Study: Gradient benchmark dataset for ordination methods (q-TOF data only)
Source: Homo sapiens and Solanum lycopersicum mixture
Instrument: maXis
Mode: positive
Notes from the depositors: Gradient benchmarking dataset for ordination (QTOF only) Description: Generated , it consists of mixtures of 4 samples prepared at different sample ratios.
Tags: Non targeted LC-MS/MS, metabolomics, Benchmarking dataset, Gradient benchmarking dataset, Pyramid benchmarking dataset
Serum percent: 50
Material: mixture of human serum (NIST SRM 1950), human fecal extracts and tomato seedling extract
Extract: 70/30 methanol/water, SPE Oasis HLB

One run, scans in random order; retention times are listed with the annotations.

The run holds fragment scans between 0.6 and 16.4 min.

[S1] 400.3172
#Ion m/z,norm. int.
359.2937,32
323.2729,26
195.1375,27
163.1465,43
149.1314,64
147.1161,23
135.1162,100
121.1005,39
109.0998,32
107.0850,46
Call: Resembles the [M+H]+ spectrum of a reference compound (CC(CCC(=O)O)C1CCC2C3CCC4CC(NCC(=O)O)CCC4(C)C3CCC12C, m/z 434.3265); the precursor differs by -H2O2. Likely C26H41NO2, observed as [M+H]+. Suggests H2O2 fewer. The link is tentative. RT = 381 s.
Fragment ions: 359.2937: C24H39O2+; 323.2729: C24H35+; 195.1375: C12H19O2+; 163.1465: C12H19+; 149.1314: C11H17+; 147.1161: C11H15+; 135.1162: C10H15+; 121.1005: C9H13+; 109.0998: C8H13+; 107.0850: C8H11+

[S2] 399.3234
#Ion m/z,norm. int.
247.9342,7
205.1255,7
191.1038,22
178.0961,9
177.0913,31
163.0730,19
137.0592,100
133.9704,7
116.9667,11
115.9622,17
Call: Ion formula C27H43O2+; adduct and structure open. This ion alone may not settle the call. (p = 0.92). RT = 371 s.
Fragment ions: 137.0592: C8H9O2+

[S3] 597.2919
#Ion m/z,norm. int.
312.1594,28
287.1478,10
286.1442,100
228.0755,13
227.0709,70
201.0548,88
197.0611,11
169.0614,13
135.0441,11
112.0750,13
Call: Ion formula C36H41N2O6+; adduct and structure open. (p = 0.98). RT = 347 s.
Fragment ions: 312.1594: C19H22NO3+; 286.1442: C20H18N2+•; 227.0709: C17H9N+•; 201.0548: C12H9O3+; 135.0441: C8H7O2+; 112.0750: C6H10NO+

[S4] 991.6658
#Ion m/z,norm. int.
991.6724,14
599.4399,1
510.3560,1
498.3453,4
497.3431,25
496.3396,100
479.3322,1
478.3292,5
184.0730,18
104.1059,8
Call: Ion formula C48H101N2O14P2+; adduct and structure open. (p = 0.98). RT = 338 s.
Fragment ions: 991.6724: C48H101N2O14P2+ precursor; 184.0730: C5H15NO4P+; 104.1059: C5H14NO+

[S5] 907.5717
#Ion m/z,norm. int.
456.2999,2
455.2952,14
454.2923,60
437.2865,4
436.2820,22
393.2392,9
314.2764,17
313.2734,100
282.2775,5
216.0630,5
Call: Ion formula C42H89N2O14P2+; adduct and structure open. (p = 1.00). RT = 334 s.
Fragment ions: 313.2734: C19H37O3+; 282.2775: C18H36NO+; 216.0630: C5H15NO6P+

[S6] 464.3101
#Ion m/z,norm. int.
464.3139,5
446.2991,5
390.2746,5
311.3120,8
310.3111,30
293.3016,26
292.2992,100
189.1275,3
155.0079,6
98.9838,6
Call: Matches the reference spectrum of LPE O-18:2: C23H46NO6P, ion [M+H]+. The chain is known only by its carbons and double bonds. RT = 376 s.
Fragment ions: 464.3139: C23H47NO6P+ precursor; 446.2991: C23H45NO5P+; 390.2746: C20H41NO4P+; 292.2992: C20H38N+

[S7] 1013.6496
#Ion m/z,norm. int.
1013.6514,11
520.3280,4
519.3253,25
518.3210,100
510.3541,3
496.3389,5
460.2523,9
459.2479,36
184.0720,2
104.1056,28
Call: Ion formula C48H100N2NaO14P2+; adduct and structure open. Likely class: Glycerophospholipids. (p = 0.99). RT = 340 s.
Fragment ions: 104.1056: C5H14NO+

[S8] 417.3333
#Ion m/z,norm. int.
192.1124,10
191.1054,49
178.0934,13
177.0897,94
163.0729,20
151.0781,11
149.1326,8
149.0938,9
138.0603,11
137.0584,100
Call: Ion formula C27H45O3+; adduct and structure open. (p = 0.96). RT = 371 s.
Fragment ions: 191.1054: C12H15O2+; 177.0897: C11H13O2+; 149.1326: C11H17+; 137.0584: C8H9O2+

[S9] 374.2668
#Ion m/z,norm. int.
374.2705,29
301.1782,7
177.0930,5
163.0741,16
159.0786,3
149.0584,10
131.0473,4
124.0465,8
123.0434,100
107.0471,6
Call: Ion formula C23H36NO3+; adduct and structure open. (p = 1.00). RT = 336 s.
Fragment ions: 374.2705: C23H36NO3+ precursor; 301.1782: C19H25O3+; 163.0741: C10H11O2+; 149.0584: C9H9O2+; 123.0434: C7H7O2+

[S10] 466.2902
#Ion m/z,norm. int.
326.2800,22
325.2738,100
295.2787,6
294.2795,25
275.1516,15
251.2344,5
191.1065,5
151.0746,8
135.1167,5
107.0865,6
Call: lysophosphatidylethanolamine; LPE 17:1; C22H44NO7P; [M+H]+. The chain is known only by its carbons and double bonds. RT = 323 s.
Fragment ions: 325.2738: C20H37O3+; 191.1065: C12H15O2+; 151.0746: C9H11O2+; 135.1167: C10H15+
